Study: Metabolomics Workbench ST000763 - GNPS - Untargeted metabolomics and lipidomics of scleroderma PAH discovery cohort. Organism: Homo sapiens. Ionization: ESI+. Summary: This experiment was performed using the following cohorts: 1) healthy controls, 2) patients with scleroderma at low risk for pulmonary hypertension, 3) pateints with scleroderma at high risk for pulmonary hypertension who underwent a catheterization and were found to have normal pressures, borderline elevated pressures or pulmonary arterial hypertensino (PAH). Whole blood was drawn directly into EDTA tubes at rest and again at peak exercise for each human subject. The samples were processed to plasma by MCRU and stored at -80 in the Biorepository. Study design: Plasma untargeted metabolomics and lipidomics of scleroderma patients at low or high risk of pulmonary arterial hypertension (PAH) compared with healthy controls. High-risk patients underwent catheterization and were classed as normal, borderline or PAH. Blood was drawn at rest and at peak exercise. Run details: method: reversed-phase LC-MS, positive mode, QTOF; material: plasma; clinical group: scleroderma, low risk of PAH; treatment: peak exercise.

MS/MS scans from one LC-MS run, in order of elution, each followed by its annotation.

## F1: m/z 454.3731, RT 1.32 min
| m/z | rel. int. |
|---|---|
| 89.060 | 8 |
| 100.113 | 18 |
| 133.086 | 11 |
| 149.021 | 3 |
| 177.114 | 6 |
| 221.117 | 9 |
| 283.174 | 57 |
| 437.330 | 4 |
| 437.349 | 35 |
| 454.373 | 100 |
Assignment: Ion C23H52NO7+, likely [M+NH4]+ of C23H48O7; structure open. Likely class: Organooxygen compounds.
Annotated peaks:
- 89.060 C4H9O2+
- 133.086 C6H13O3+
- 283.174 C12H27O7+
- 437.349 C23H49O7+
- 454.373 C23H52NO7+ precursor
Candidates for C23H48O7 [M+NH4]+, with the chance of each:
- CCCCCCCCCCCOCCOCCOCCOCCOCCOCCO, p=0.39
- CCCCCCCCCC(C)OCCOCCOCCOCCOCCOCCO (in silico), p=0.03
- none of these, p=0.58

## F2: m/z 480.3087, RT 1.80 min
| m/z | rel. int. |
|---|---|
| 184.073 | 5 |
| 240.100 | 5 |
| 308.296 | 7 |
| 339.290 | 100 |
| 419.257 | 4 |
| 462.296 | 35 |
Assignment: Level 3: LPE 18:1 | C23H46NO7P | [M+H]+. Double-bond position and branching are not determined.
Annotated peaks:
- 240.100 C8H19NO5P+
- 308.296 C20H38NO+
- 339.290 C21H39O3+
- 419.257 C21H40O6P+
- 462.296 C23H45NO6P+

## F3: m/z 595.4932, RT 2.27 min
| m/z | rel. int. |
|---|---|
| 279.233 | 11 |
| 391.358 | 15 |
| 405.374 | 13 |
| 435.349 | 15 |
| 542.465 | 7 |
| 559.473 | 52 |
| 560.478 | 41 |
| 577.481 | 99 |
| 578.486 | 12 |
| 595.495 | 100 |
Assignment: The ion is C36H67O6+.
Annotated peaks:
- 279.233 C18H31O2+
- 391.358 C26H47O2+
- 405.374 C27H49O2+
- 435.349 C27H47O4+
- 559.473 C36H63O4+
- 560.478 C36H64O4+•
- 577.481 C36H65O5+
- 595.495 C36H67O6+ precursor

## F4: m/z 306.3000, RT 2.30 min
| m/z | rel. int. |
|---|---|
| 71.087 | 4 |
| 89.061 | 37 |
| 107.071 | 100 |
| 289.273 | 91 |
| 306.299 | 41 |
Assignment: Ion C17H40NO3+, likely [M+NH4]+ of C17H36O3; structure open. Likely class: Organooxygen compounds.
Annotated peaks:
- 107.071 C4H11O3+
- 289.273 C17H37O3+
- 306.299 C17H40NO3+ precursor
Candidates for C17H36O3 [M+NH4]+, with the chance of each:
- 2-(2-tridecoxyethoxy)ethanol, CCCCCCCCCCCCCOCCOCCO, p=0.44
- 2-[2-(11-methyldodecoxy)ethoxy]ethanol, CC(C)CCCCCCCCCCOCCOCCO, p=0.03
- none of these, p=0.53

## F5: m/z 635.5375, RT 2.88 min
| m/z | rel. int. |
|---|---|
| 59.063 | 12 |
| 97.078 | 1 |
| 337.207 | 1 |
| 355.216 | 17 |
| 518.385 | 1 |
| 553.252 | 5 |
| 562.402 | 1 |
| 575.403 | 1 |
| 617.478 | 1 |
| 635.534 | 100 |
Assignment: Unknown.

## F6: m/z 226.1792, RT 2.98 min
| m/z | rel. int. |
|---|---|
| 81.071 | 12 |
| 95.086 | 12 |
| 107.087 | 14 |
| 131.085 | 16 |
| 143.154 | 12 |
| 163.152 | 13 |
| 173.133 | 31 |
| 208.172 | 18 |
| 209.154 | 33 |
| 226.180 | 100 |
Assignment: The ion is C13H24NO2+.
Annotated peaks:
- 95.086 C7H11+
- 107.087 C8H11+
- 131.085 C10H11+
- 173.133 C13H17+
- 209.154 C13H21O2+
- 226.180 C13H24NO2+ precursor

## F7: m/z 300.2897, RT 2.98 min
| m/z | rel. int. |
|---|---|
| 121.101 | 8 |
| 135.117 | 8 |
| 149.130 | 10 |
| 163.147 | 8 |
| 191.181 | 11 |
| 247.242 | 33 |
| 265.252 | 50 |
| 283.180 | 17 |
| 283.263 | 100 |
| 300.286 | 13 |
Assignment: The ion is C18H38NO2+.
Annotated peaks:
- 121.101 C9H13+
- 135.117 C10H15+
- 247.242 C18H31+
- 265.252 C18H33O+
- 283.263 C18H35O2+
- 300.286 C18H38NO2+ precursor

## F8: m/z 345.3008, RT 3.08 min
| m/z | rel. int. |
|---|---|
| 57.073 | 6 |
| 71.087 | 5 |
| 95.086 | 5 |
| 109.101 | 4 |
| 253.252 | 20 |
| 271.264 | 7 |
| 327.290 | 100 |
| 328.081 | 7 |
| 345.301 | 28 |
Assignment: The ion is C20H41O4+. Likely class: Glycerolipids.
Annotated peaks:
- 95.086 C7H11+
- 109.101 C8H13+
- 253.252 C17H33O+
- 271.264 C17H35O2+
- 327.290 C20H39O3+
- 345.301 C20H41O4+ precursor

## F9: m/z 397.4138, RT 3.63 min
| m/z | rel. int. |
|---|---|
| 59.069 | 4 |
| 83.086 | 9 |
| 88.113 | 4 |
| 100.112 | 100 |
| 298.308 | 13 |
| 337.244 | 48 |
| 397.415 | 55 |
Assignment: The ion is C25H53N2O+.
Annotated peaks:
- 83.086 C6H11+
- 88.113 C5H14N+
- 100.112 C6H14N+
- 397.415 C25H53N2O+ precursor
Candidates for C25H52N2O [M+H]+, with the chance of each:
- CCCCCCCCCCCCCCCCCCC(=O)NCCCCCCN (in silico), p=0.14
- none of these, p=0.86

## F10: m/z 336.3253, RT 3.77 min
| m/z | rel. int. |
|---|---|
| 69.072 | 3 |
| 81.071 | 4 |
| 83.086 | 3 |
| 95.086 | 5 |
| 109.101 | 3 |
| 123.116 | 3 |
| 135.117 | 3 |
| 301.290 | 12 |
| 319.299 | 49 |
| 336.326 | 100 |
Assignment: The ion is C22H42NO+.
Annotated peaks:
- 81.071 C6H9+
- 83.086 C6H11+
- 95.086 C7H11+
- 109.101 C8H13+
- 123.116 C9H15+
- 135.117 C10H15+
- 301.290 C22H37+
- 319.299 C22H39O+
- 336.326 C22H42NO+ precursor

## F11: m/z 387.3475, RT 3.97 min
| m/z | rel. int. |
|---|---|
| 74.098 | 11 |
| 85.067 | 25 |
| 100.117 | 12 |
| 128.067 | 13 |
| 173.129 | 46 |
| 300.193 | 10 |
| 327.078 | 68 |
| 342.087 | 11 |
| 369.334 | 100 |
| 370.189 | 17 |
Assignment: Unassigned.

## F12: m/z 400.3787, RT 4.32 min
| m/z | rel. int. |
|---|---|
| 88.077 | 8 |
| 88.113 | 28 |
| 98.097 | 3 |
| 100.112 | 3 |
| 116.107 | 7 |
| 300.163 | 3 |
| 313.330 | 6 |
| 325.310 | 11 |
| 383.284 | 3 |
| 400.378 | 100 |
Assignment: Ion C24H50NO3+, likely [M+H]+ of C24H49NO3; structure open. Likely class: Fatty Acyls.
Annotated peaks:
- 88.077 C4H10NO+
- 88.113 C5H14N+
- 98.097 C6H12N+
- 100.112 C6H14N+
- 116.107 C6H14NO+
- 325.310 C21H41O2+
- 400.378 C24H50NO3+ precursor
Candidates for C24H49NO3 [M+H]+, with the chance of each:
- N,N-bis(3-hydroxypropyl)octadecanamide, CCCCCCCCCCCCCCCCCC(=O)N(CCCO)CCCO, p=0.10
- N,N-bis(2-hydroxypropyl)octadecanamide, CCCCCCCCCCCCCCCCCC(=O)N(CC(C)O)CC(C)O, p=0.04
- none of these, p=0.86

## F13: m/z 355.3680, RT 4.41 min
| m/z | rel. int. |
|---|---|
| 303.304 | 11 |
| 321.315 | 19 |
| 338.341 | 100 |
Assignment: Ion formula probably C22H47N2O+.
Annotated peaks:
- 338.341 C22H44NO+

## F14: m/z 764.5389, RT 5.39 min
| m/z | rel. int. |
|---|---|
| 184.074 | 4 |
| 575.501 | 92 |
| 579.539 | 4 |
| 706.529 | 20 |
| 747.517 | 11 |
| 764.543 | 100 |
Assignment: [M+NH4]+ of PG 34:2, C40H75O10P (rule-based lipid annotation). Only the total of carbons and double bonds is known.
Annotated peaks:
- 575.501 C37H67O4+
- 747.517 C40H76O10P+
- 764.543 C40H79NO10P+ precursor

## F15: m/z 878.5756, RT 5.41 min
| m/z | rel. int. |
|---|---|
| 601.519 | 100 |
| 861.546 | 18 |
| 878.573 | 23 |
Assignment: Ion C45H85NO13P+, likely [M+NH4]+ of C45H81O13P; structure open. Likely class: Glycerophospholipids.
Annotated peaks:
- 601.519 C39H69O4+
- 861.546 C45H82O13P+
- 878.573 C45H85NO13P+ precursor

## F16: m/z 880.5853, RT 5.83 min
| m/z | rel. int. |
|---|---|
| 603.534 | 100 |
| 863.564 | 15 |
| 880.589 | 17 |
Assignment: Ion C45H87NO13P+, likely [M+NH4]+ of C45H83O13P; structure open. Likely class: Glycerophospholipids.
Annotated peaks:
- 603.534 C39H71O4+
- 863.564 C45H84O13P+
- 880.589 C45H87NO13P+ precursor

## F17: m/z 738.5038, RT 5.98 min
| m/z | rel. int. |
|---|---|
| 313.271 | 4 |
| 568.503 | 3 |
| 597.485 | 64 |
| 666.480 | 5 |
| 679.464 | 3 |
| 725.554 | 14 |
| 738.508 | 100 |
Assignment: PE 36:5, C41H72NO8P, [M+H]+; phosphatidylethanolamine by its class-specific fragments. Sum composition; the individual chains are not resolved.

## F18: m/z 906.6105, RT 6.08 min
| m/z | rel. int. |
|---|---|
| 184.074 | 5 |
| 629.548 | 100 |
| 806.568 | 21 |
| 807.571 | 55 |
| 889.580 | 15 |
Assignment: The ion is C47H89NO13P+. Likely class: Glycerophospholipids.
Annotated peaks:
- 184.074 C5H15NO4P+
- 629.548 C41H73O4+
- 889.580 C47H86O13P+

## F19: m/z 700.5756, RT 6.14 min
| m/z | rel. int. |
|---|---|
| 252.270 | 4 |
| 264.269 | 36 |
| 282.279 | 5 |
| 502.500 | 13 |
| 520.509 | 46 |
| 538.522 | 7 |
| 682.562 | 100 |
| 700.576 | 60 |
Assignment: [M+H]+ of C40H77NO8. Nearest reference: HexCer 18:1;O2/16:0; the fit is partial. Double-bond positions are not determined. Class: hexosylceramide.
Annotated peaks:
- 252.270 C17H34N+
- 264.269 C18H34N+
- 282.279 C18H36NO+
- 502.500 C34H64NO+
- 520.509 C34H66NO2+
- 682.562 C40H76NO7+
- 700.576 C40H78NO8+ precursor

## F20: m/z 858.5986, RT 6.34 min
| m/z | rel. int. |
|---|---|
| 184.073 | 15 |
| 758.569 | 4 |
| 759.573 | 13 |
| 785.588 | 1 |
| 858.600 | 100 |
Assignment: Ion C50H85NO8P+, likely [M+H]+ of C50H84NO8P; structure open. Likely class: Glycerophospholipids.
Annotated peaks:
- 184.073 C5H15NO4P+
- 785.588 C48H82O6P+
- 858.600 C50H85NO8P+ precursor

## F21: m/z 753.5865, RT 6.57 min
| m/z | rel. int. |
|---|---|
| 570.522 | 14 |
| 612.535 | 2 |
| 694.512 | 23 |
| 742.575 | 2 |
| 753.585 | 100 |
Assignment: Lipid SM 36:1;O2 (C41H83N2O6P, [M+Na]+); chains and positions are not fixed.
Annotated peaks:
- 694.512 C38H74NNaO6P+
- 753.585 C41H83N2NaO6P+ precursor

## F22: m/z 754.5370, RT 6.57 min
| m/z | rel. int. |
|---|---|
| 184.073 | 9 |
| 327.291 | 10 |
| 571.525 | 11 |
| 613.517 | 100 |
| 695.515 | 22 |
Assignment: The ion is C42H77NO8P+. Likely class: Glycerophospholipids.
Annotated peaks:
- 184.073 C5H15NO4P+
- 327.291 C20H39O3+
- 613.517 C40H69O4+

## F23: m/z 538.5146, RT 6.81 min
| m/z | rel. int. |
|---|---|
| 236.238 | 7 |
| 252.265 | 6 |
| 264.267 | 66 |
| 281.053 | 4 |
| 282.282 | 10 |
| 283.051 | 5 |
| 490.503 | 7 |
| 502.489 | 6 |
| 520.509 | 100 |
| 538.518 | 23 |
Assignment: [M+H]+ of Cer 18:1;O2/16:0, C34H67NO3; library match, given at the level the spectrum supports. Double-bond positions are not determined. (ceramide).
Annotated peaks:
- 520.509 C34H66NO2+
- 538.518 C34H68NO3+ precursor

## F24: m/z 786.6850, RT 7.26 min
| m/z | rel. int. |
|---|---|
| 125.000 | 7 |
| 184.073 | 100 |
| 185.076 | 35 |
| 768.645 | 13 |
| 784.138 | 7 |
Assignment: Unassigned.

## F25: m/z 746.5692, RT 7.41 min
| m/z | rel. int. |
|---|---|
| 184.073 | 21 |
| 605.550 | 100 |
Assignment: The ion is C41H81NO8P+. Likely class: Glycerophospholipids.
Annotated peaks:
- 184.073 C5H15NO4P+
- 605.550 C39H73O4+

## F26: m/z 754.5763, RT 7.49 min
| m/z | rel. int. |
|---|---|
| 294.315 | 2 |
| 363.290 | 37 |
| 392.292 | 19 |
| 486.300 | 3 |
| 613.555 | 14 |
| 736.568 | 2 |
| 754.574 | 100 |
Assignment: The ion is C43H81NO7P+. Likely class: Glycerophospholipids.
Annotated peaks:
- 294.315 C20H40N+
- 363.290 C23H39O3+
- 392.292 C20H43NO4P+
- 486.300 C25H45NO6P+
- 613.555 C41H73O3+
- 736.568 C43H79NO6P+
- 754.574 C43H81NO7P+ precursor

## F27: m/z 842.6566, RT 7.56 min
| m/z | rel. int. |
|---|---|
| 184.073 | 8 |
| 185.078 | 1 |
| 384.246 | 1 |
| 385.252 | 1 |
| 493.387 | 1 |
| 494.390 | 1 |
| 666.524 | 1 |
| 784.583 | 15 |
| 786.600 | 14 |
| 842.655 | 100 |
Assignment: No confident match or formula.

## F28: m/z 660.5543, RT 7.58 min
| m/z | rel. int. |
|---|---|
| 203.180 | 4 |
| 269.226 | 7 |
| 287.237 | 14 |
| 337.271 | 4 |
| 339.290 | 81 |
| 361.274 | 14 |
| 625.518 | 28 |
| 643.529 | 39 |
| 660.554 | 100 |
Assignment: Ion C41H74NO5+, likely [M+NH4]+ of C41H70O5; structure open. Likely class: Glycerolipids.
Annotated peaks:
- 203.180 C15H23+
- 269.226 C20H29+
- 287.237 C20H31O+
- 339.290 C21H39O3+
- 361.274 C23H37O3+
- 625.518 C41H69O4+
- 643.529 C41H71O5+
- 660.554 C41H74NO5+ precursor

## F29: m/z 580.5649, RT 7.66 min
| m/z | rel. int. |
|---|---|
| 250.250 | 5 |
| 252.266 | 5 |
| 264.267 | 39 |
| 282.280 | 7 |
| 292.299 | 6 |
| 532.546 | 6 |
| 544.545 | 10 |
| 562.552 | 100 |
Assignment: Fragments are those of a ceramide. Mass fits Cer 18:1;O2/19:0, C37H73NO3, as [M+H]+.
Annotated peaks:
- 264.267 C18H34N+
- 282.280 C18H36NO+
- 292.299 C20H38N+
- 532.546 C36H70NO+
- 544.545 C37H70NO+
- 562.552 C37H72NO2+

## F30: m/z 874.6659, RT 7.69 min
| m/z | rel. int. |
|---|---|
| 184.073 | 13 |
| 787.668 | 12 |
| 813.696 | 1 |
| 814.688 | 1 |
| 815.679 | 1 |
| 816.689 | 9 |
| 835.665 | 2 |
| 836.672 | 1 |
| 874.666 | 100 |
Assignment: Level 3: PC O-44:7 | C52H92NO7P | [M+H]+. Only the total of carbons and double bonds is known.
Annotated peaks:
- 184.073 C5H15NO4P+
- 874.666 C52H93NO7P+ precursor

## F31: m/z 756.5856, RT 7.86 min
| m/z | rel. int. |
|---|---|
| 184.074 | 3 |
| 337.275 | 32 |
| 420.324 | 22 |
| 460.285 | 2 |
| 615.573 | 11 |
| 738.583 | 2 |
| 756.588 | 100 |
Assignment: The ion is C43H83NO7P+. Likely class: Glycerophospholipids.
Annotated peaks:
- 184.074 C5H15NO4P+
- 337.275 C21H37O3+
- 420.324 C22H47NO4P+
- 460.285 C23H43NO6P+
- 615.573 C41H75O3+
- 738.583 C43H81NO6P+
- 756.588 C43H83NO7P+ precursor

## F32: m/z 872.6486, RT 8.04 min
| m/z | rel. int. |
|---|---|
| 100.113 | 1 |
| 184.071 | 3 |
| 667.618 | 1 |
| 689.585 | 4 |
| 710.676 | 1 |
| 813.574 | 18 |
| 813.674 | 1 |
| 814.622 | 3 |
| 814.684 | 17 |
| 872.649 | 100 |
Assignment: Lipid PC O-42:5 (C50H92NO7P, [M+Na]+); chains and positions are not fixed.
Annotated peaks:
- 100.113 C6H14N+
- 813.574 C47H83NaO7P+
- 872.649 C50H92NNaO7P+ precursor

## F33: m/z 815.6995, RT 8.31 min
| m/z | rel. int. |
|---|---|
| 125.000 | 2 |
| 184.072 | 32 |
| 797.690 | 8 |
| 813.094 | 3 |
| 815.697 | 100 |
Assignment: SM 42:1;O2, C47H95N2O6P, [M+H]+; sphingomyelin by its class-specific fragments.
Annotated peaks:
- 125.000 C2H6O4P+
- 184.072 C5H15NO4P+
- 797.690 C47H94N2O5P+
- 815.697 C47H96N2O6P+ precursor

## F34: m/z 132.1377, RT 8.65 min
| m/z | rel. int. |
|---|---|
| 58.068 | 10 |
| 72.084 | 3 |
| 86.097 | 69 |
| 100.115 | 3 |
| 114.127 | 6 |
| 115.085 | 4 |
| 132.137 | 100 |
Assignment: Ion C7H18NO+, likely [M+H]+ of C7H17NO; structure open. Likely class: Organonitrogen compounds.
Annotated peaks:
- 86.097 C5H12N+
- 114.127 C7H16N+
- 132.137 C7H18NO+ precursor

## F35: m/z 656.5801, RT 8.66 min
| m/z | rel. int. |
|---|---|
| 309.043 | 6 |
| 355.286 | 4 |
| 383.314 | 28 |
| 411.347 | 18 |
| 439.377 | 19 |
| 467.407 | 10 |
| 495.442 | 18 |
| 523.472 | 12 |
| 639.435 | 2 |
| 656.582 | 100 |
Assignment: The ion is C39H78NO6+. Likely class: Glycerolipids.
Annotated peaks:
- 355.286 C21H39O4+
- 383.314 C23H43O4+
- 411.347 C25H47O4+
- 439.377 C27H51O4+
- 467.407 C29H55O4+
- 495.442 C31H59O4+
- 523.472 C33H63O4+
- 656.582 C39H78NO6+ precursor

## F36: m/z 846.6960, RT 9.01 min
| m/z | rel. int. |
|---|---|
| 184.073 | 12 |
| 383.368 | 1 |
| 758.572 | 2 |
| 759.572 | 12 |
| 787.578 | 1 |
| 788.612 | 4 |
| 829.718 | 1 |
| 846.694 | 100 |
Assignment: Fragments are those of a phosphatidylcholine. Mass fits PC 40:0, C48H96NO8P, as [M+H]+. Only the total of carbons and double bonds is known.
Annotated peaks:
- 184.073 C5H15NO4P+
- 383.368 C28H47+
- 788.612 C44H87NO8P+
- 846.694 C48H97NO8P+ precursor

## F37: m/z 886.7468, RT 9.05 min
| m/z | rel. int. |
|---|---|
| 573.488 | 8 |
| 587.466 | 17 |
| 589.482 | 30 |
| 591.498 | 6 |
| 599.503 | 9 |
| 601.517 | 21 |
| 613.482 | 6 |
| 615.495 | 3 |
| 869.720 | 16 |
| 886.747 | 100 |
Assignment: Ion formula probably C55H100NO7+.
Annotated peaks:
- 573.488 C37H65O4+
- 587.466 C37H63O5+
- 589.482 C37H65O5+
- 591.498 C37H67O5+
- 599.503 C39H67O4+
- 601.517 C39H69O4+
- 613.482 C39H65O5+
- 869.720 C55H97O7+
- 886.747 C55H100NO7+ precursor

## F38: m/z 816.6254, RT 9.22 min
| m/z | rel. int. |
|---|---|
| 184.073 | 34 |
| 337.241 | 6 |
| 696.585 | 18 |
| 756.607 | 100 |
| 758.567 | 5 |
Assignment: Unassigned.
